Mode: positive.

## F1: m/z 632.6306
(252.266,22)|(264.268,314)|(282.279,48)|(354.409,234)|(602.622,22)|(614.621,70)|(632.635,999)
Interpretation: The ion is C42H82NO2+. Class: Sphingolipids. Eluted at 8.9 min.
Assigned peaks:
  m/z 252.266 C17H34N+
  m/z 264.268 C18H34N+
  m/z 282.279 C18H36NO+
  m/z 354.409 C24H52N+
  m/z 602.622 C41H80NO+
  m/z 614.621 C42H80NO+
  m/z 632.635 precursor

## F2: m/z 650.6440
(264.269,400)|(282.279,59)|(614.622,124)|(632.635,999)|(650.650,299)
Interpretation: Lipid: Cer 18:1;O2/24:0 (C42H83NO3, [M+H]+). Eluted at 9.0 min.
Assigned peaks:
  m/z 264.269 C18H34N+
  m/z 282.279 C18H36NO+
  m/z 614.622 C42H80NO+
  m/z 632.635 C42H82NO2+
  m/z 650.650 precursor

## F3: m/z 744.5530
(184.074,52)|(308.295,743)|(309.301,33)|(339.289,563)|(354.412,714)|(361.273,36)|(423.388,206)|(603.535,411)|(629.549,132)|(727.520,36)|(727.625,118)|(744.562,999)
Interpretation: Level 4: C41H79NO8P+. Eluted at 9.0 min.
Assigned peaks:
  m/z 184.074 C5H15NO4P+
  m/z 308.295 C20H38NO+
  m/z 339.289 C21H39O3+
  m/z 354.412 C24H52N+
  m/z 361.273 C23H37O3+
  m/z 603.535 C39H71O4+
  m/z 727.520 C41H76O8P+

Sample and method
Source: Mus musculus
Run details: treatment: high-fat diet plus streptozotocin, diet reversed to control; strain: C57BL/6; material: dorsal root ganglia; time: 24 weeks of age
Study: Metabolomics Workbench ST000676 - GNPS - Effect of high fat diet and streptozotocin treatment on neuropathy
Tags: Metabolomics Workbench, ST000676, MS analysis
